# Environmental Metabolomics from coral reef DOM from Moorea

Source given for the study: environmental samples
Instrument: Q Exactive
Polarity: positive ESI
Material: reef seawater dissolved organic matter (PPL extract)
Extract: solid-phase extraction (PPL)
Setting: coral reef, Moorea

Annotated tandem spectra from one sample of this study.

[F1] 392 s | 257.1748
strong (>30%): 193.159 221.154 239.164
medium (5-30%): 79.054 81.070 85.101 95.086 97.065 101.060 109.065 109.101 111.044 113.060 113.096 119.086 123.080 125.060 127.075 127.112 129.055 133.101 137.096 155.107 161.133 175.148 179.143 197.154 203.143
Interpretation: Composition C14H25O4+; not identified further. Estimated probability 1.00.
Peaks: 79.054 C6H7+; 81.070 C6H9+; 85.101 C6H13+; 95.086 C7H11+; 97.065 C6H9O+; 101.060 C5H9O2+; 109.065 C7H9O+; 109.101 C8H13+; 111.044 C6H7O2+; 113.060 C6H9O2+; 113.096 C7H13O+; 119.086 C9H11+; 123.080 C8H11O+; 125.060 C7H9O2+; 127.075 C7H11O2+; 127.112 C8H15O+; 129.055 C6H9O3+; 133.101 C10H13+; 137.096 C9H13O+; 155.107 C9H15O2+; 161.133 C12H17+; 175.148 C13H19+; 179.143 C12H19O+; 193.159 C13H21O+; 197.154 C12H21O2+; 203.143 C14H19O+; 221.154 C14H21O2+; 239.164 C14H23O3+

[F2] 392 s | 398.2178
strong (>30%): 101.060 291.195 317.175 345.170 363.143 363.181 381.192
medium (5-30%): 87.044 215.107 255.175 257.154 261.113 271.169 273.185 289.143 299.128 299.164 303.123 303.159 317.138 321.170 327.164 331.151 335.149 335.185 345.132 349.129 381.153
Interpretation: Ion C20H32NO7+, likely [M+NH4]+ of C20H28O7; structure open. Estimated probability 0.95.
Peaks: 87.044 C4H7O2+; 101.060 C5H9O2+; 215.107 C14H15O2+; 255.175 C18H23O+; 257.154 C17H21O2+; 271.169 C18H23O2+; 273.185 C18H25O2+; 289.143 C17H21O4+; 291.195 C18H27O3+; 299.128 C18H19O4+; 299.164 C19H23O3+; 303.123 C17H19O5+; 303.159 C18H23O4+; 317.138 C18H21O5+; 317.175 C19H25O4+; 321.170 C18H25O5+; 335.149 C18H23O6+; 335.185 C19H27O5+; 345.170 C20H25O5+; 363.181 C20H27O6+; 381.192 C20H29O7+

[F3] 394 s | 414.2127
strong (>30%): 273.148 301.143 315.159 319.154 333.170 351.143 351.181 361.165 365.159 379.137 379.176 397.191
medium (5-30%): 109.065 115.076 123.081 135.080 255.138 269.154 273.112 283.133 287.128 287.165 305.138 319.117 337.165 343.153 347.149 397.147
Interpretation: Ion C20H32NO8+, likely [M+NH4]+ of C20H28O8; structure open. Estimated probability 0.97.
Peaks: 109.065 C7H9O+; 115.076 C6H11O2+; 123.081 C8H11O+; 135.080 C9H11O+; 255.138 C17H19O2+; 269.154 C18H21O2+; 273.148 C17H21O3+; 283.133 C18H19O3+; 287.128 C17H19O4+; 287.165 C18H23O3+; 301.143 C18H21O4+; 305.138 C17H21O5+; 315.159 C19H23O4+; 319.117 C17H19O6+; 319.154 C18H23O5+; 333.170 C19H25O5+; 337.165 C18H25O6+; 343.153 C20H23O5+; 347.149 C19H23O6+; 351.143 C18H23O7+; 351.181 C19H27O6+; 361.165 C20H25O6+; 365.159 C19H25O7+; 379.176 C20H27O7+

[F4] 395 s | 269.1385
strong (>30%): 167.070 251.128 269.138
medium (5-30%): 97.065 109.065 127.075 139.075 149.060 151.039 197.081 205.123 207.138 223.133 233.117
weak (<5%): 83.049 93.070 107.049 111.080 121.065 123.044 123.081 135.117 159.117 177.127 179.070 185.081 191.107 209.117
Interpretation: Ion C14H21O5+, likely [M+H]+ of C14H20O5; structure open. Estimated probability 0.86.
Peaks: 83.049 C5H7O+; 93.070 C7H9+; 97.065 C6H9O+; 107.049 C7H7O+; 109.065 C7H9O+; 111.080 C7H11O+; 121.065 C8H9O+; 123.044 C7H7O2+; 123.081 C8H11O+; 127.075 C7H11O2+; 135.117 C10H15+; 139.075 C8H11O2+; 149.060 C9H9O2+; 151.039 C8H7O3+; 159.117 C12H15+; 167.070 C9H11O3+; 177.127 C12H17O+; 179.070 C10H11O3+; 185.081 C9H13O4+; 191.107 C12H15O2+; 197.081 C10H13O4+; 205.123 C13H17O2+; 207.138 C13H19O2+; 209.117 C12H17O3+; 223.133 C13H19O3+; 233.117 C14H17O3+; 251.128 C14H19O4+; 269.138 precursor

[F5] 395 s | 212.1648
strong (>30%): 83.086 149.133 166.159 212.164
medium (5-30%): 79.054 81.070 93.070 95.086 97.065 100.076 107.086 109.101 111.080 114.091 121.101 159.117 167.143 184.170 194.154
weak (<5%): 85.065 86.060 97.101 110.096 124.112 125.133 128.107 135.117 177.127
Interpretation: Composition C12H22NO2+; not identified further. Estimated probability 1.00.
Peaks: 79.054 C6H7+; 81.070 C6H9+; 83.086 C6H11+; 86.060 C4H8NO+; 93.070 C7H9+; 95.086 C7H11+; 97.065 C6H9O+; 97.101 C7H13+; 100.076 C5H10NO+; 107.086 C8H11+; 109.101 C8H13+; 110.096 C7H12N+; 111.080 C7H11O+; 114.091 C6H12NO+; 121.101 C9H13+; 124.112 C8H14N+; 125.133 C9H17+; 128.107 C7H14NO+; 135.117 C10H15+; 149.133 C11H17+; 159.117 C12H15+; 166.159 C11H20N+; 167.143 C11H19O+; 177.127 C12H17O+; 184.170 C11H22NO+; 194.154 C12H20NO+; 212.164 precursor

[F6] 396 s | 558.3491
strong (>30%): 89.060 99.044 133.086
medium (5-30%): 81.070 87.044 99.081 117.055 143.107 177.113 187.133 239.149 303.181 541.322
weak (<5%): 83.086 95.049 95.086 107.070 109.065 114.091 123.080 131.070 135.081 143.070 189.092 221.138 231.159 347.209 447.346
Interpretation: Ion C25H52NO12+, likely [M+NH4]+ of C25H48O12; structure open. Estimated probability 0.97.
Peaks: 81.070 C6H9+; 87.044 C4H7O2+; 89.060 C4H9O2+; 99.044 C5H7O2+; 99.081 C6H11O+; 117.055 C5H9O3+; 133.086 C6H13O3+; 143.107 C8H15O2+; 177.113 C8H17O4+; 187.133 C10H19O3+; 239.149 C10H23O6+; 303.181 C15H27O6+; 541.322 C25H49O12+

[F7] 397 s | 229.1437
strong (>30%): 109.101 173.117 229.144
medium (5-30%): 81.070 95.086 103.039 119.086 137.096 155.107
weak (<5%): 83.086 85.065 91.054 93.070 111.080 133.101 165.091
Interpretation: Ion C12H21O4+, likely [M+H]+ of C12H20O4; structure open. Estimated probability 0.92.
Peaks: 81.070 C6H9+; 83.086 C6H11+; 91.054 C7H7+; 95.086 C7H11+; 103.039 C4H7O3+; 109.101 C8H13+; 111.080 C7H11O+; 119.086 C9H11+; 137.096 C9H13O+; 155.107 C9H15O2+; 165.091 C10H13O2+; 173.117 C9H17O3+; 229.144 precursor

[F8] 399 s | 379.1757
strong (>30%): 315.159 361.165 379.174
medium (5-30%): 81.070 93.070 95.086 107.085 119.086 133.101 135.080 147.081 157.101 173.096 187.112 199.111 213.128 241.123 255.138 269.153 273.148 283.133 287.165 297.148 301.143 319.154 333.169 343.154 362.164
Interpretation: Composition C20H27O7+; not identified further. Estimated probability 1.00.
Peaks: 81.070 C6H9+; 93.070 C7H9+; 95.086 C7H11+; 107.085 C8H11+; 119.086 C9H11+; 133.101 C10H13+; 135.080 C9H11O+; 147.081 C10H11O+; 157.101 C12H13+; 173.096 C12H13O+; 187.112 C13H15O+; 199.111 C14H15O+; 213.128 C15H17O+; 241.123 C16H17O2+; 255.138 C17H19O2+; 269.153 C18H21O2+; 273.148 C17H21O3+; 283.133 C18H19O3+; 287.165 C18H23O3+; 297.148 C19H21O3+; 301.143 C18H21O4+; 315.159 C19H23O4+; 319.154 C18H23O5+; 333.169 C19H25O5+; 343.154 C20H23O5+; 361.165 C20H25O6+; 379.174 precursor

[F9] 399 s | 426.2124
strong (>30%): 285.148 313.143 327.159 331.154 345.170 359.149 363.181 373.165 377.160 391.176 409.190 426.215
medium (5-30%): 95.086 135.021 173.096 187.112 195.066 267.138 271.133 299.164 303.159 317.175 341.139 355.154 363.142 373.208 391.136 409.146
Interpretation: Composition C21H32NO8+; not identified further. Estimated probability 1.00.
Peaks: 95.086 C7H11+; 173.096 C12H13O+; 187.112 C13H15O+; 195.066 C10H11O4+; 267.138 C18H19O2+; 285.148 C18H21O3+; 299.164 C19H23O3+; 303.159 C18H23O4+; 313.143 C19H21O4+; 317.175 C19H25O4+; 327.159 C20H23O4+; 331.154 C19H23O5+; 341.139 C20H21O5+; 345.170 C20H25O5+; 355.154 C21H23O5+; 359.149 C20H23O6+; 363.181 C20H27O6+; 373.165 C21H25O6+; 373.208 C18H31NO7+•; 377.160 C20H25O7+; 391.176 C21H27O7+; 426.215 precursor

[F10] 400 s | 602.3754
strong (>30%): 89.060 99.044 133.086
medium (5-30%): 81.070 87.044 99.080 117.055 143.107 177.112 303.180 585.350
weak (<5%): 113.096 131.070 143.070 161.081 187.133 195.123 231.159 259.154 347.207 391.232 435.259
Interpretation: Ion C27H56NO13+, likely [M+NH4]+ of C27H52O13; structure open. Estimated probability 1.00.
Peaks: 81.070 C6H9+; 87.044 C4H7O2+; 89.060 C4H9O2+; 99.044 C5H7O2+; 99.080 C6H11O+; 117.055 C5H9O3+; 133.086 C6H13O3+; 143.107 C8H15O2+; 177.112 C8H17O4+; 187.133 C10H19O3+; 303.180 C15H27O6+; 585.350 C27H53O13+

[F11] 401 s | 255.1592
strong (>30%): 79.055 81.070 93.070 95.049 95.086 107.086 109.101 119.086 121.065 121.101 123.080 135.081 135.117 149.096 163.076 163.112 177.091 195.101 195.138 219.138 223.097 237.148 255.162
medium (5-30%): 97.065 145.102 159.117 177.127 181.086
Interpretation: Ion C14H23O4+, likely [M+H]+ of C14H22O4; structure open. Estimated probability 0.87.
Peaks: 79.055 C6H7+; 81.070 C6H9+; 93.070 C7H9+; 95.049 C6H7O+; 95.086 C7H11+; 97.065 C6H9O+; 107.086 C8H11+; 109.101 C8H13+; 119.086 C9H11+; 121.065 C8H9O+; 121.101 C9H13+; 123.080 C8H11O+; 135.081 C9H11O+; 135.117 C10H15+; 145.102 C11H13+; 149.096 C10H13O+; 159.117 C12H15+; 163.112 C11H15O+; 177.091 C11H13O2+; 177.127 C12H17O+; 181.086 C10H13O3+; 195.101 C11H15O3+; 195.138 C12H19O2+; 219.138 C14H19O2+; 237.148 C14H21O3+; 255.162 precursor

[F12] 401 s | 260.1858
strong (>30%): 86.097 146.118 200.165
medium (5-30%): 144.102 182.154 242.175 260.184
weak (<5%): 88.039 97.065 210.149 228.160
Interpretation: Composition C13H26NO4+; not identified further. Estimated probability 1.00.
Peaks: 86.097 C5H12N+; 144.102 C7H14NO2+; 146.118 C7H16NO2+; 182.154 C11H20NO+; 200.165 C11H22NO2+; 228.160 C12H22NO3+; 242.175 C13H24NO3+; 260.184 precursor

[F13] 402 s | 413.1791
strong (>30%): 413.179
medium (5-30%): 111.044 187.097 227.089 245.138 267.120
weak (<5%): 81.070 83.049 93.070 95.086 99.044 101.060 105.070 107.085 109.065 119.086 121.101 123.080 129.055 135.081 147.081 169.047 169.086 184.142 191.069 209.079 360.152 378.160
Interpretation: Ion C18H30NaO9+, likely [M+Na]+ of C18H30O9; structure open. Estimated probability 0.94.
Peaks: 83.049 C5H7O+; 93.070 C7H9+; 95.086 C7H11+; 99.044 C5H7O2+; 101.060 C5H9O2+; 105.070 C8H9+; 107.085 C8H11+; 109.065 C7H9O+; 111.044 C6H7O2+; 119.086 C9H11+; 123.080 C8H11O+; 129.055 C6H9O3+; 135.081 C9H11O+; 169.047 C6H10NaO4+; 169.086 C9H13O3+; 187.097 C9H15O4+; 191.069 C9H12NaO3+; 209.079 C9H14NaO4+; 227.089 C9H16NaO5+; 245.138 C12H21O5+; 267.120 C12H20NaO5+; 413.179 precursor

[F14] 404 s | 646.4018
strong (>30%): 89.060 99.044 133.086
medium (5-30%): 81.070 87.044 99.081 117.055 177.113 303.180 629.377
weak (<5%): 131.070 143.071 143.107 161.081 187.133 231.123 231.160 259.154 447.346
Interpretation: Ion C29H60NO14+, likely [M+NH4]+ of C29H56O14; structure open. Likely class: Carboxylic acids and derivatives. Estimated probability 0.99.
Structure candidates for C29H56O14 [M+NH4]+, most likely first: C#CCOCCOCCOCCOCCOCCOCCOCCOCCOCCOCCOCCOCCOCCO: 0.21; not listed: 0.79
Peaks: 81.070 C6H9+; 87.044 C4H7O2+; 89.060 C4H9O2+; 99.044 C5H7O2+; 99.081 C6H11O+; 117.055 C5H9O3+; 133.086 C6H13O3+; 143.107 C8H15O2+; 177.113 C8H17O4+; 187.133 C10H19O3+; 259.154 C13H23O5+; 303.180 C15H27O6+; 629.377 C29H57O14+

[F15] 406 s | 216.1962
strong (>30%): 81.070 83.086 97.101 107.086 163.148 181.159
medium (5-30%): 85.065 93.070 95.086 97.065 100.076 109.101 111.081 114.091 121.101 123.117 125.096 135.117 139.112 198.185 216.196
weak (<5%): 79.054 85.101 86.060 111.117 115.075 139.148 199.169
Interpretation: Composition C12H26NO2+; not identified further. Estimated probability 1.00.
Peaks: 79.054 C6H7+; 81.070 C6H9+; 83.086 C6H11+; 85.065 C5H9O+; 85.101 C6H13+; 86.060 C4H8NO+; 93.070 C7H9+; 95.086 C7H11+; 97.065 C6H9O+; 97.101 C7H13+; 100.076 C5H10NO+; 107.086 C8H11+; 109.101 C8H13+; 111.081 C7H11O+; 114.091 C6H12NO+; 115.075 C6H11O2+; 121.101 C9H13+; 123.117 C9H15+; 135.117 C10H15+; 139.112 C9H15O+; 163.148 C12H19+; 181.159 C12H21O+; 198.185 C12H24NO+; 199.169 C12H23O2+; 216.196 precursor

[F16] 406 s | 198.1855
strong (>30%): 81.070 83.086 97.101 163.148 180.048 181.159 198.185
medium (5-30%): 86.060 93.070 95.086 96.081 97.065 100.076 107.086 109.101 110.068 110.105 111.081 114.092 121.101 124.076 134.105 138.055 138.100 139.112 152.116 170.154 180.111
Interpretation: Composition C12H24NO+; not identified further. Estimated probability 0.99.
Peaks: 81.070 C6H9+; 83.086 C6H11+; 86.060 C4H8NO+; 93.070 C7H9+; 95.086 C7H11+; 96.081 C6H10N+; 97.065 C6H9O+; 97.101 C7H13+; 100.076 C5H10NO+; 107.086 C8H11+; 109.101 C8H13+; 111.081 C7H11O+; 114.092 C6H12NO+; 121.101 C9H13+; 139.112 C9H15O+; 163.148 C12H19+; 170.154 C10H20NO+; 181.159 C12H21O+; 198.185 precursor

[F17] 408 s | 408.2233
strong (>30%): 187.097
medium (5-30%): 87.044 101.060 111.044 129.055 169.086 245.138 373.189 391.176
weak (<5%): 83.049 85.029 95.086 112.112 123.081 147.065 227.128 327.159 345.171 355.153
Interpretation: Ion C18H34NO9+, likely [M+NH4]+ of C18H30O9; structure open. Estimated probability 0.98.
Structure candidates for C18H30O9 [M+NH4]+, most likely first: CC(COC(=O)CCCCC(=O)O)OCC(C)OC(=O)CCCCC(=O)O: 0.19; CC(COCC(C)OC(=O)CCCCC(=O)O)OC(=O)CCCCC(=O)O (in silico): 0.08; not listed: 0.73
Peaks: 85.029 C4H5O2+; 87.044 C4H7O2+; 101.060 C5H9O2+; 111.044 C6H7O2+; 129.055 C6H9O3+; 147.065 C6H11O4+; 169.086 C9H13O3+; 187.097 C9H15O4+; 245.138 C12H21O5+

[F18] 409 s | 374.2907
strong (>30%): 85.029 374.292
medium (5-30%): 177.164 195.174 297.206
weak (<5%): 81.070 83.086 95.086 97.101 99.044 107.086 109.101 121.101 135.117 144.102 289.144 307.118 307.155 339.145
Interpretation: acylcarnitine; CAR 13:0;O; C20H39NO5; [M+H]+. The places of the oxygens and of any double bond are not determined.
Peaks: 85.029 C4H5O2+; 97.101 C7H13+; 121.101 C9H13+; 144.102 C7H14NO2+; 177.164 C13H21+; 195.174 C13H23O+; 297.206 C17H29O4+; 374.292 precursor

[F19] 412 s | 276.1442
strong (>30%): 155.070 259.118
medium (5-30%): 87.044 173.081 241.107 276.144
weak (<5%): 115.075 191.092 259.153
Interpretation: Composition C12H22NO6+; not identified further. Estimated probability 1.00.
Peaks: 87.044 C4H7O2+; 155.070 C8H11O3+; 173.081 C8H13O4+; 241.107 C12H17O5+; 259.118 C12H19O6+; 276.144 precursor

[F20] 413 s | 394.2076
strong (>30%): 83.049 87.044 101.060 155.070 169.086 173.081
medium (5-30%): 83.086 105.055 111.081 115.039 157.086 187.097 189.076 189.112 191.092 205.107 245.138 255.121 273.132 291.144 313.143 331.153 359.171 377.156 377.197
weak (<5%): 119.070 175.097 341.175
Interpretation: Ion C17H32NO9+, likely [M+NH4]+ of C17H28O9; structure open. Estimated probability 0.98.
Structure candidates for C17H28O9 [M+NH4]+, most likely first: CCC(O)CC(=O)OC(C)CC(=O)OC(C)CC(=O)OC(C)CC(=O)O (in silico): 0.09; COC(=O)CC(C)OC(=O)CC(C)OC(=O)CC(C)OC(=O)CC(C)O (in silico): 0.03; not listed: 0.88
Peaks: 83.049 C5H7O+; 83.086 C6H11+; 87.044 C4H7O2+; 101.060 C5H9O2+; 105.055 C4H9O3+; 111.081 C7H11O+; 115.039 C5H7O3+; 119.070 C5H11O3+; 155.070 C8H11O3+; 157.086 C8H13O3+; 169.086 C9H13O3+; 173.081 C8H13O4+; 175.097 C8H15O4+; 187.097 C9H15O4+; 189.076 C8H13O5+; 189.112 C9H17O4+; 191.092 C8H15O5+; 205.107 C9H17O5+; 245.138 C12H21O5+; 291.144 C13H23O7+; 359.171 C17H27O8+

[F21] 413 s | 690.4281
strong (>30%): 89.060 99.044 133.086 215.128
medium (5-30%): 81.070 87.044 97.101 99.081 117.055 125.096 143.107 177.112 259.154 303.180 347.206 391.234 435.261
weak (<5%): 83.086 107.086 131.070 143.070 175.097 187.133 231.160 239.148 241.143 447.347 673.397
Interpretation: Ion C31H64NO15+, likely [M+NH4]+ of C31H60O15; structure open. Estimated probability 0.95.
Structure candidates for C31H60O15 [M+NH4]+, most likely first: C#CCOCCOCCOCCOCCOCCOCCOCCOCCOCCOCCOCCOCCOCCOCCO: 0.18; C=CC(=O)OCCOCCOCCOCCOCCOCCOCCOCCOCCOCCOCCOCCOCCOCC: 0.06; not listed: 0.76
Peaks: 81.070 C6H9+; 83.086 C6H11+; 87.044 C4H7O2+; 89.060 C4H9O2+; 97.101 C7H13+; 99.044 C5H7O2+; 99.081 C6H11O+; 117.055 C5H9O3+; 125.096 C8H13O+; 131.070 C6H11O3+; 133.086 C6H13O3+; 143.107 C8H15O2+; 177.112 C8H17O4+; 187.133 C10H19O3+; 215.128 C11H19O4+; 259.154 C13H23O5+; 303.180 C15H27O6+; 347.206 C17H31O7+

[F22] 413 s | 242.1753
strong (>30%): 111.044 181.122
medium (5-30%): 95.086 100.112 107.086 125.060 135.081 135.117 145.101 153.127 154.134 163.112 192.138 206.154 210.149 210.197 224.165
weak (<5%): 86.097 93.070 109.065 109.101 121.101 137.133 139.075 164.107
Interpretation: Composition C13H24NO3+; not identified further. Estimated probability 1.00.
Peaks: 86.097 C5H12N+; 95.086 C7H11+; 100.112 C6H14N+; 107.086 C8H11+; 109.065 C7H9O+; 111.044 C6H7O2+; 125.060 C7H9O2+; 135.117 C10H15+; 145.101 C11H13+; 153.127 C10H17O+; 163.112 C11H15O+; 181.122 C11H17O2+; 192.138 C12H18NO+; 206.154 C13H20NO+; 210.149 C12H20NO2+; 224.165 C13H22NO2+
